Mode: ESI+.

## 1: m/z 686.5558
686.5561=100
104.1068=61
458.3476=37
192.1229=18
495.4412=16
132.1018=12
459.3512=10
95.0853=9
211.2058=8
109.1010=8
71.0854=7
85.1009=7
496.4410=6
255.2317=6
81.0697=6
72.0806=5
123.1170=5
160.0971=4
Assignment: Composition C39H76NO8+; not identified further. Estimated probability 0.93. Elutes at 1246 s.
Fragment ions: 71.0854: C5H11+; 72.0806: C4H10N+; 81.0697: C6H9+; 85.1009: C6H13+; 95.0853: C7H11+; 104.1068: C5H14NO+; 109.1010: C8H13+; 123.1170: C9H15+; 132.1018: C6H14NO2+; 160.0971: C7H14NO3+; 192.1229: C8H18NO4+; 211.2058: C14H27O+; 255.2317: C16H31O2+; 458.3476: C25H48NO6+; 495.4412: C31H59O4+ (C8H17NO4 lost); 686.5561: C39H76NO8+ (precursor)

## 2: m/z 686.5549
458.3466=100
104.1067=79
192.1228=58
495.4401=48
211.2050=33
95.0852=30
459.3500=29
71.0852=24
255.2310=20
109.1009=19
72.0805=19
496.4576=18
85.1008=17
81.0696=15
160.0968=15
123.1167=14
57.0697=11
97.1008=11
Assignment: Composition C39H76NO8+; not identified further. Estimated probability 0.93. Elutes at 1236 s.
Fragment ions: 57.0697: C4H9+; 71.0852: C5H11+; 72.0805: C4H10N+; 81.0696: C6H9+; 85.1008: C6H13+; 95.0852: C7H11+; 97.1008: C7H13+; 104.1067: C5H14NO+; 109.1009: C8H13+; 123.1167: C9H15+; 160.0968: C7H14NO3+; 192.1228: C8H18NO4+; 211.2050: C14H27O+; 255.2310: C16H31O2+; 458.3466: C25H48NO6+; 495.4401: C31H59O4+ (C8H17NO4 lost)

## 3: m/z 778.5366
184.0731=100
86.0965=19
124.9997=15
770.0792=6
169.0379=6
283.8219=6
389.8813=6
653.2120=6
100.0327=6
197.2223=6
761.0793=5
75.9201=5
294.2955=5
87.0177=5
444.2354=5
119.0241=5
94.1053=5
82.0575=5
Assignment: Lipid: PC 36:6 (C44H76NO8P, [M+H]+). Only the total of carbons and double bonds is known. Elutes at 1356 s.
Fragment ions: 86.0965: C5H12N+; 124.9997: C2H6O4P+; 184.0731: C5H15NO4P+

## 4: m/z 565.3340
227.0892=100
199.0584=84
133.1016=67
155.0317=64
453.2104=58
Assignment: Ion C29H50NaO9+, likely [M+Na]+ of C29H50O9; structure open. This ion alone may not settle the call. Estimated probability 0.93. Elutes at 1181 s.
Fragment ions: 133.1016: C10H13+; 155.0317: C5H8NaO4+; 199.0584: C7H12NaO5+; 227.0892: C9H16NaO5+; 453.2104: C21H34NaO9+ (C8H16 lost)

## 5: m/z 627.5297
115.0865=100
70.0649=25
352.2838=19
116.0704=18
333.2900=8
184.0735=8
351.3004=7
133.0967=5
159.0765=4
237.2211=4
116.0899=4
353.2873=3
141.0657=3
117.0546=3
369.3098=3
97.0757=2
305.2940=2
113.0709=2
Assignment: Ion C36H71N2O6+, likely [M+H]+ of C36H70N2O6; structure open. Class: Carboxylic acids and derivatives. Estimated probability 0.91. Elutes at 1197 s.
Fragment ions: 70.0649: C4H8N+; 115.0865: C5H11N2O+; 116.0704: C5H10NO2+; 133.0967: C5H13N2O2+; 333.2900: C21H37N2O+; 351.3004: C21H39N2O2+; 352.2838: C21H38NO3+

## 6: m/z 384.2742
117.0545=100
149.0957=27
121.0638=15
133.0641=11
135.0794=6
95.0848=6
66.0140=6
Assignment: Ion C21H38NO5+, likely [M+NH4]+ of C21H34O5; structure open. Class: Benzene and substituted derivatives. Estimated probability 0.93. Elutes at 1196 s.
Possible structures for C21H34O5 [M+NH4]+ (probability): COC(=O)COCCOCCOc1ccc(C(C)(C)CC(C)(C)C)cc1 (in silico) (17%); other (83%)
Fragment ions: 95.0848: C7H11+; 117.0545: C5H9O3+; 121.0638: C8H9O+; 133.0641: C9H9O+; 135.0794: C9H11O+; 149.0957: C10H13O+

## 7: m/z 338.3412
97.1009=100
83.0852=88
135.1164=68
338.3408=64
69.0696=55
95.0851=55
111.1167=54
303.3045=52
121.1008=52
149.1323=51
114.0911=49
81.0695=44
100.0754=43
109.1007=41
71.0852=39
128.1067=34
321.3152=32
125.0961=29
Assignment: Lipid FA 22:1 amide (C22H43NO, [M+H]+), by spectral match. Elutes at 1341 s.
Fragment ions: 69.0696: C5H9+; 71.0852: C5H11+; 81.0695: C6H9+; 83.0852: C6H11+; 95.0851: C7H11+; 97.1009: C7H13+; 100.0754: C5H10NO+; 109.1007: C8H13+; 111.1167: C8H15+; 114.0911: C6H12NO+; 121.1008: C9H13+; 125.0961: C8H13O+; 128.1067: C7H14NO+; 135.1164: C10H15+; 149.1323: C11H17+ (C11H27NO lost); 303.3045: C22H39+ (H2O + NH3 lost); 321.3152: C22H41O+ (NH3 lost); 338.3408: C22H44NO+ (precursor)

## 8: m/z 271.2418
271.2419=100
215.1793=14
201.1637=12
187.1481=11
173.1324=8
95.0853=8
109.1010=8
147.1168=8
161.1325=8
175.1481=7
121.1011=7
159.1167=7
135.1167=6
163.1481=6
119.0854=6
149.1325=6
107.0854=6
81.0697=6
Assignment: Composition C20H31+; not identified further. Estimated probability 1.00. Elutes at 1204 s.
Fragment ions: 81.0697: C6H9+ (C14H22 lost); 95.0853: C7H11+ (C13H20 lost); 107.0854: C8H11+ (C12H20 lost); 109.1010: C8H13+ (C12H18 lost); 119.0854: C9H11+ (C11H20 lost); 121.1011: C9H13+ (C11H18 lost); 135.1167: C10H15+ (C10H16 lost); 147.1168: C11H15+ (C9H16 lost); 149.1325: C11H17+ (C9H14 lost); 159.1167: C12H15+ (C8H16 lost); 161.1325: C12H17+ (C8H14 lost); 163.1481: C12H19+ (C8H12 lost); 173.1324: C13H17+ (C7H14 lost); 175.1481: C13H19+ (C7H12 lost); 187.1481: C14H19+ (C6H12 lost); 201.1637: C15H21+ (C5H10 lost); 215.1793: C16H23+ (C4H8 lost); 271.2419: C20H31+ (precursor)

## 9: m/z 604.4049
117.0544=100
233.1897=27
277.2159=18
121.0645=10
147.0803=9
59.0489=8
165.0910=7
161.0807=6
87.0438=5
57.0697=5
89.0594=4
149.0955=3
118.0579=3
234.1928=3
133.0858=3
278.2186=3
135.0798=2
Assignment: Ion C31H58NO10+, likely [M+NH4]+ of C31H54O10; structure open. Estimated probability 1.00. Elutes at 1177 s.
Possible structures for C31H54O10 [M+NH4]+ (probability): COC(=O)COCCOCCOCCOCCOCCOCCOCCOc1ccc(C(C)(C)CC(C)(C)C)cc1 (in silico) (17%); CCCCCCCCc1ccc(OCCOCCOCCOCCOCCOCCOCCOCC(=O)OC)cc1 (10%); other (73%)
Fragment ions: 57.0697: C4H9+; 59.0489: C3H7O+; 87.0438: C4H7O2+; 117.0544: C5H9O3+; 121.0645: C8H9O+; 147.0803: C10H11O+; 161.0807: C7H13O4+; 165.0910: C10H13O2+; 233.1897: C16H25O+; 277.2159: C18H29O2+

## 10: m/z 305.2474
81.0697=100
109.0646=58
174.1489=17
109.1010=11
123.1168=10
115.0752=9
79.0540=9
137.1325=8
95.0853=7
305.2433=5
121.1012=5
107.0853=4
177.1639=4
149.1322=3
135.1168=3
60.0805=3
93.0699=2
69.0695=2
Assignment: Composition C20H33O2+; not identified further. Estimated probability 1.00. Elutes at 1189 s.
Fragment ions: 79.0540: C6H7+; 81.0697: C6H9+; 95.0853: C7H11+; 109.0646: C7H9O+ (C13H24O lost); 109.1010: C8H13+ (C12H20O2 lost); 115.0752: C6H11O2+ (C14H22 lost); 121.1012: C9H13+ (C11H20O2 lost); 123.1168: C9H15+ (C11H18O2 lost); 137.1325: C10H17+ (C10H16O2 lost)

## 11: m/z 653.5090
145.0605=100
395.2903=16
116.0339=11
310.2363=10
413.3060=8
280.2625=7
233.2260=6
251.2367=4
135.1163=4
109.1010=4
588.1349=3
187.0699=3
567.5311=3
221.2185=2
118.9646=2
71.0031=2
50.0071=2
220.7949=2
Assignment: Ion C37H69N2O7+, likely [M+H]+ of C37H68N2O7; structure open. Estimated probability 0.97. Elutes at 1381 s.
Possible structures for C37H68N2O7 [M+H]+ (probability): CC(C)CCCCCCCC=CCCC(=O)OC(CCCCCCCCCCCC(C)C)CC(=O)NCC(=O)NC(CO)C(=O)O (46%); CCCCCC=CCCCCCCCC(=O)OC(CCCCCCCC)CCCCCCCC(=O)NCC(=O)NC(CO)C(=O)O (9%); other (45%)
Fragment ions: 116.0339: C4H6NO3+; 135.1163: C10H15+; 145.0605: C5H9N2O3+; 233.2260: C17H29+; 251.2367: C17H31O+; 280.2625: C18H34NO+; 310.2363: C18H32NO3+; 395.2903: C22H39N2O4+

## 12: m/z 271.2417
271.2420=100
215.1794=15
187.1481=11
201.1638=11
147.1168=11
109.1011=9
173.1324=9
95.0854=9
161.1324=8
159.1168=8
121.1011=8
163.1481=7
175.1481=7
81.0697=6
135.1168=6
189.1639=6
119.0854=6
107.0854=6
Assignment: Composition C20H31+; not identified further. Estimated probability 1.00. Elutes at 1205 s.
Fragment ions: 81.0697: C6H9+ (C14H22 lost); 95.0854: C7H11+ (C13H20 lost); 107.0854: C8H11+ (C12H20 lost); 109.1011: C8H13+ (C12H18 lost); 119.0854: C9H11+ (C11H20 lost); 121.1011: C9H13+ (C11H18 lost); 135.1168: C10H15+ (C10H16 lost); 147.1168: C11H15+ (C9H16 lost); 159.1168: C12H15+ (C8H16 lost); 161.1324: C12H17+ (C8H14 lost); 163.1481: C12H19+ (C8H12 lost); 173.1324: C13H17+ (C7H14 lost); 175.1481: C13H19+ (C7H12 lost); 187.1481: C14H19+ (C6H12 lost); 189.1639: C14H21+ (C6H10 lost); 201.1638: C15H21+ (C5H10 lost); 215.1794: C16H23+ (C4H8 lost); 271.2420: C20H31+ (precursor)

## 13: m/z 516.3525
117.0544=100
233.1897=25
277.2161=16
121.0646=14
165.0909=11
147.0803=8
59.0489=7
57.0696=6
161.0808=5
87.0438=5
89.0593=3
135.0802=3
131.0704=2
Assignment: Ion C27H50NO8+, likely [M+NH4]+ of C27H46O8; structure open. Class: Benzene and substituted derivatives. Estimated probability 0.99. Elutes at 1182 s.
Possible structures for C27H46O8 [M+NH4]+ (probability): COC(=O)COCCOCCOCCOCCOCCOc1ccc(C(C)(C)CC(C)(C)C)cc1 (in silico) (23%); other (77%)
Fragment ions: 57.0696: C4H9+; 59.0489: C3H7O+; 87.0438: C4H7O2+; 117.0544: C5H9O3+; 121.0646: C8H9O+; 147.0803: C10H11O+; 161.0808: C7H13O4+; 165.0909: C10H13O2+; 233.1897: C16H25O+; 277.2161: C18H29O2+

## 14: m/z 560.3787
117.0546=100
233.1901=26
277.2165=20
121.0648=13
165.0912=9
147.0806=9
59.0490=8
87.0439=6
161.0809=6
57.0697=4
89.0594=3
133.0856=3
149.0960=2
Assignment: Ion C29H54NO9+, likely [M+NH4]+ of C29H50O9; structure open. Estimated probability 0.99. Elutes at 1179 s.
Possible structures for C29H50O9 [M+NH4]+ (probability): COC(=O)COCCOCCOCCOCCOCCOCCOc1ccc(C(C)(C)CC(C)(C)C)cc1 (in silico) (22%); CCCCCCCCc1ccc(OCCOCCOCCOCCOCCOCCOCC(=O)OC)cc1 (4%); other (74%)
Fragment ions: 57.0697: C4H9+; 59.0490: C3H7O+; 87.0439: C4H7O2+; 117.0546: C5H9O3+; 121.0648: C8H9O+; 147.0806: C10H11O+; 161.0809: C7H13O4+; 165.0912: C10H13O2+; 233.1901: C16H25O+; 277.2165: C18H29O2+

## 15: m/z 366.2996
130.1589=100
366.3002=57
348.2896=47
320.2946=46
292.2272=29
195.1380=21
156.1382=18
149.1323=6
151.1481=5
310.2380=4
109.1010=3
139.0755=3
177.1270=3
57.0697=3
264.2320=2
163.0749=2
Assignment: Ion C22H40NO3+, likely [M+H]+ of C22H39NO3; structure open. Estimated probability 0.91. Elutes at 1185 s.
Fragment ions: 130.1589: C8H20N+; 149.1323: C11H17+; 151.1481: C11H19+; 156.1382: C9H18NO+; 195.1380: C12H19O2+ (C10H21NO lost); 292.2272: C18H30NO2+ (C4H10O lost); 310.2380: C18H32NO3+ (C4H8 lost); 320.2946: C21H38NO+ (CH2O2 lost); 348.2896: C22H38NO2+ (H2O lost); 366.3002: C22H40NO3+ (precursor)

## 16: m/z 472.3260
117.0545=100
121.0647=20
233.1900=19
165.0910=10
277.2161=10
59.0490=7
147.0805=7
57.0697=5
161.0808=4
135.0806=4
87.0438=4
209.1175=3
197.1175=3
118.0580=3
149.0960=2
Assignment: Ion C25H46NO7+, likely [M+NH4]+ of C25H42O7; structure open. Estimated probability 0.97. Elutes at 1187 s.
Possible structures for C25H42O7 [M+NH4]+ (probability): COC(=O)COCCOCCOCCOCCOc1ccc(C(C)(C)CC(C)(C)C)cc1 (in silico) (21%); CCCCCCCCc1ccc(OCCOCCOCCOCCOCC(=O)OC)cc1 (4%); other (75%)
Fragment ions: 57.0697: C4H9+; 59.0490: C3H7O+; 117.0545: C5H9O3+; 121.0647: C8H9O+; 135.0806: C9H11O+; 147.0805: C10H11O+; 161.0808: C7H13O4+; 165.0910: C10H13O2+; 233.1900: C16H25O+; 277.2161: C18H29O2+ (C7H17NO5 lost)

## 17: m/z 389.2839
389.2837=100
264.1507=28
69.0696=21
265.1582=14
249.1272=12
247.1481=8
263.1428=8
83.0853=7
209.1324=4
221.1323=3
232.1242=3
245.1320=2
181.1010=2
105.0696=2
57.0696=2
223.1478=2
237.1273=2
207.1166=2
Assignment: Formula only (level 4): ion C28H37O+; adduct uncertain. Elutes at 1362 s.
Fragment ions: 57.0696: C4H9+; 69.0696: C5H9+; 83.0853: C6H11+; 105.0696: C8H9+; 181.1010: C14H13+; 207.1166: C16H15+ (C12H22O lost); 209.1324: C16H17+ (C12H20O lost); 221.1323: C17H17+ (C11H20O lost); 223.1478: C17H19+ (C11H18O lost); 237.1273: C17H17O+ (C11H20 lost); 245.1320: C19H17+ (C9H20O lost); 247.1481: C19H19+ (C9H18O lost); 249.1272: C18H17O+ (C10H20 lost); 263.1428: C19H19O+ (C9H18 lost); 264.1507: C19H20O+•; 265.1582: C19H21O+ (C9H16 lost); 389.2837: C28H37O+ (precursor)

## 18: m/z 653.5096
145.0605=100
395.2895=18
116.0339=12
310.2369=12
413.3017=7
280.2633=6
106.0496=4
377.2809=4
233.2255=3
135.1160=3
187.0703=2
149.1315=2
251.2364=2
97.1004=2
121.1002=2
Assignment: Ion C37H69N2O7+, likely [M+H]+ of C37H68N2O7; structure open. Class: Carboxylic acids and derivatives. Estimated probability 1.00. Elutes at 1380 s.
Possible structures for C37H68N2O7 [M+H]+ (probability): CC(C)CCCCCCCC=CCCC(=O)OC(CCCCCCCCCCCC(C)C)CC(=O)NCC(=O)NC(CO)C(=O)O (46%); CCCCCC=CCCCCCCCC(=O)OC(CCCCCCCC)CCCCCCCC(=O)NCC(=O)NC(CO)C(=O)O (9%); other (45%)
Fragment ions: 106.0496: C3H8NO3+; 116.0339: C4H6NO3+; 145.0605: C5H9N2O3+; 280.2633: C18H34NO+; 310.2369: C18H32NO3+; 395.2895: C22H39N2O4+; 413.3017: C22H41N2O5+

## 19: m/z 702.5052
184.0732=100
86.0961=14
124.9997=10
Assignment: Ion C38H73NO8P+, likely [M+H]+ of C38H72NO8P; structure open. Estimated probability 1.00. Elutes at 1356 s.
Fragment ions: 86.0961: C5H12N+; 124.9997: C2H6O4P+; 184.0732: C5H15NO4P+

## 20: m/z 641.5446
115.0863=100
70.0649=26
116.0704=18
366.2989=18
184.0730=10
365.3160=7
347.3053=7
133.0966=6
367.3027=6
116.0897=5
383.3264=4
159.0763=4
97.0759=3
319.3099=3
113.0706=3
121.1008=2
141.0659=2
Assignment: Ion C37H73N2O6+, likely [M+H]+ of C37H72N2O6; structure open. Estimated probability 0.90. Elutes at 1209 s.
Possible structures for C37H72N2O6 [M+H]+ (probability): CC(C)CCCCCCCCCCCC(CC(=O)NC(CCCN)C(=O)O)OC(=O)CC(O)CCCCCCCCCC(C)C (in silico) (12%); CC(C)CCCCCCCCCCCC(O)CC(=O)NC(CCCN)C(=O)OC(CCCCCCCCCC(C)C)CC(=O)O (in silico) (4%); other (84%)
Fragment ions: 70.0649: C4H8N+; 115.0863: C5H11N2O+; 116.0704: C5H10NO2+; 133.0966: C5H13N2O2+; 184.0730: C9H12O4+•; 347.3053: C22H39N2O+; 365.3160: C22H41N2O2+; 366.2989: C22H40NO3+; 383.3264: C22H43N2O3+

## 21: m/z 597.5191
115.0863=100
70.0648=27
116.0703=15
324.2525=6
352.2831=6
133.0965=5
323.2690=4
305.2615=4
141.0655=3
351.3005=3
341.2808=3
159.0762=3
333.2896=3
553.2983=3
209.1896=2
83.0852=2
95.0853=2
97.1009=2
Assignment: Ion C35H69N2O5+, likely [M+H]+ of C35H68N2O5; structure open. Estimated probability 0.98. Elutes at 1212 s.
Possible structures for C35H68N2O5 [M+H]+ (probability): CCCCCCCCCCCCCCCC(=O)OC(CCCCCCCCCCC)CC(=O)NC(CCCN)C(=O)O (in silico) (17%); CCCCCCCCCCCCCCCC(=O)OC(CCCCCC)CCCCCCC(=O)NC(CCCN)C(=O)O (13%); other (70%)
Fragment ions: 70.0648: C4H8N+; 115.0863: C5H11N2O+; 116.0703: C5H10NO2+; 133.0965: C5H13N2O2+; 323.2690: C19H35N2O2+; 324.2525: C19H34NO3+; 352.2831: C21H38NO3+

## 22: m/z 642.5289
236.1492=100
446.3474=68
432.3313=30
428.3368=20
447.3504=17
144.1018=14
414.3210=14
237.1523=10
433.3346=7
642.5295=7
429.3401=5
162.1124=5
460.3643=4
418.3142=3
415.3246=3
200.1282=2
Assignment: Fragments are those of a DGTS or DGTA betaine lipid. Mass fits DGTS 27:0, C37H71NO7, as [M+H]+. Sum composition; the individual chains are not resolved. Elutes at 1315 s.
Fragment ions: 144.1018: C7H14NO2+; 162.1124: C7H16NO3+; 236.1492: C10H22NO5+; 414.3210: C23H44NO5+; 428.3368: C24H46NO5+; 432.3313: C23H46NO6+; 446.3474: C24H48NO6+ (C13H24O lost); 460.3643: C25H50NO6+ (C12H22O lost); 642.5295: C37H72NO7+ (precursor)

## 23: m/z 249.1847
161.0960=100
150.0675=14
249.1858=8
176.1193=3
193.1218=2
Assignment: Composition C16H25O2+; not identified further. Estimated probability 0.96. Elutes at 1206 s.
Fragment ions: 150.0675: C9H10O2+•; 161.0960: C11H13O+ (C5H12O lost); 249.1858: C16H25O2+ (precursor)

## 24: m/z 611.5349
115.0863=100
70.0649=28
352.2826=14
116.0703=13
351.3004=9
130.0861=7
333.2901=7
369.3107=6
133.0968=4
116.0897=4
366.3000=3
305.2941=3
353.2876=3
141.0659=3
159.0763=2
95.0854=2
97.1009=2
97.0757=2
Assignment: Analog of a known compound (CCCCCCCCCCCCCCC(=O)OC(CCCCCCC)CCCCCCC(=O)NC(CCCN)C(=O)O); mass difference +14.0157, +CH2. Formula C36H70N2O5, [M+H]+. The formula is firmer than the structure. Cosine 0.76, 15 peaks. Elutes at 1221 s.
Fragment ions: 70.0649: C4H8N+; 115.0863: C5H11N2O+; 116.0703: C5H10NO2+; 130.0861: C6H12NO2+; 133.0968: C5H13N2O2+; 141.0659: C6H9N2O2+; 159.0763: C6H11N2O3+; 333.2901: C21H37N2O+; 351.3004: C21H39N2O2+; 366.3000: C22H40NO3+; 369.3107: C21H41N2O3+

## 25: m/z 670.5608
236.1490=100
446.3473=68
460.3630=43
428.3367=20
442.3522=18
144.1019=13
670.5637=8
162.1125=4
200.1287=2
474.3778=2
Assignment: DGTS or DGTA betaine lipid; DGTS 29:0; C39H75NO7; [M+H]+. Sum composition; the individual chains are not resolved. Elutes at 1370 s.
Fragment ions: 144.1019: C7H14NO2+; 236.1490: C10H22NO5+; 428.3367: C24H46NO5+; 442.3522: C25H48NO5+; 446.3473: C24H48NO6+; 460.3630: C25H50NO6+; 670.5637: C39H76NO7+ (precursor)

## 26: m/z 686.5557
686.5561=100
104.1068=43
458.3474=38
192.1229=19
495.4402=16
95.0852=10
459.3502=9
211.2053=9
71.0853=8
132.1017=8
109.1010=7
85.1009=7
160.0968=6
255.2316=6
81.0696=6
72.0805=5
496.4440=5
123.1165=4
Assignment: Composition C39H76NO8+; not identified further. Estimated probability 0.93. Elutes at 1245 s.
Fragment ions: 71.0853: C5H11+; 72.0805: C4H10N+; 81.0696: C6H9+; 85.1009: C6H13+; 95.0852: C7H11+; 104.1068: C5H14NO+; 109.1010: C8H13+; 123.1165: C9H15+; 132.1017: C6H14NO2+; 160.0968: C7H14NO3+; 192.1229: C8H18NO4+; 211.2053: C14H27O+; 255.2316: C16H31O2+; 458.3474: C25H48NO6+; 495.4402: C31H59O4+ (C8H17NO4 lost); 686.5561: C39H76NO8+ (precursor)

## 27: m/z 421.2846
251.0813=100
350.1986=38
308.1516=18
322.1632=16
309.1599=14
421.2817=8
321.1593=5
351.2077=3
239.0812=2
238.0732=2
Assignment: Ion C27H37N2O2+, likely [M+H]+ of C27H36N2O2; structure open. Class: Anthracenes. Estimated probability 0.99. Elutes at 1369 s.
Possible structures for C27H36N2O2 [M+H]+ (probability): CCCCCCCCNc1ccc(NCCCCC)c2c1C(=O)c1ccccc1C2=O (in silico) (14%); 1-(2-ethylhexylamino)-4-(pentylamino)anthracene-9,10-dione, CCCCCNc1ccc(NCC(CC)CCCC)c2c1C(=O)c1ccccc1C2=O (6%); CCCCC(CC)CNc1ccc(NCCC(C)C)c2c1C(=O)c1ccccc1C2=O (4%); other (76%)
Fragment ions: 251.0813: C15H11N2O2+ (C12H26 lost); 308.1516: C19H20N2O2+•; 309.1599: C19H21N2O2+ (C8H16 lost); 321.1593: C20H21N2O2+ (C7H16 lost); 350.1986: C22H26N2O2+•; 421.2817: C27H37N2O2+ (precursor)

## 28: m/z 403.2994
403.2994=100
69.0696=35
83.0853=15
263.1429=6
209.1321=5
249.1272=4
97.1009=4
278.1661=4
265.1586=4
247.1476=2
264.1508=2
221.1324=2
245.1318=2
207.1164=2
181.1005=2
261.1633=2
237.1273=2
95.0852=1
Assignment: Formula only (level 4): ion C29H39O+; adduct uncertain. Elutes at 1379 s.
Fragment ions: 69.0696: C5H9+; 83.0853: C6H11+; 95.0852: C7H11+; 97.1009: C7H13+; 181.1005: C14H13+; 207.1164: C16H15+ (C13H24O lost); 209.1321: C16H17+ (C13H22O lost); 221.1324: C17H17+ (C12H22O lost); 237.1273: C17H17O+ (C12H22 lost); 245.1318: C19H17+ (C10H22O lost); 247.1476: C19H19+ (C10H20O lost); 249.1272: C18H17O+ (C11H22 lost); 261.1633: C20H21+ (C9H18O lost); 263.1429: C19H19O+ (C10H20 lost); 265.1586: C19H21O+ (C10H18 lost); 278.1661: C20H22O+•; 403.2994: C29H39O+ (precursor)

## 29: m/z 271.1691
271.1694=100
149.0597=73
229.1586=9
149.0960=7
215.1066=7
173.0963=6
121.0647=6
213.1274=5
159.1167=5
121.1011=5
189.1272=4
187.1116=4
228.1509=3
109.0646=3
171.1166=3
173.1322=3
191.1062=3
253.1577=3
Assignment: Composition C18H23O2+; not identified further. Estimated probability 0.98. Elutes at 1176 s.
Fragment ions: 109.0646: C7H9O+ (C11H14O lost); 121.0647: C8H9O+ (C10H14O lost); 121.1011: C9H13+ (C9H10O2 lost); 149.0597: C9H9O2+ (C9H14 lost); 149.0960: C10H13O+ (C8H10O lost); 159.1167: C12H15+ (C6H8O2 lost); 171.1166: C13H15+ (C5H8O2 lost); 173.0963: C12H13O+ (C6H10O lost); 187.1116: C13H15O+ (C5H8O lost); 189.1272: C13H17O+ (C5H6O lost); 213.1274: C15H17O+ (C3H6O lost); 215.1066: C14H15O2+ (C4H8 lost); 229.1586: C16H21O+ (C2H2O lost); 271.1694: C18H23O2+ (precursor)

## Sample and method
Source given for the study: environmental samples
Instrument: Q Exactive
Preparation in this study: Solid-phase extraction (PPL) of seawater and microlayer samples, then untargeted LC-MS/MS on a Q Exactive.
Extract: solid-phase extraction (PPL)
Setting: seaspray mesocosm
Material: total organic matter
Title: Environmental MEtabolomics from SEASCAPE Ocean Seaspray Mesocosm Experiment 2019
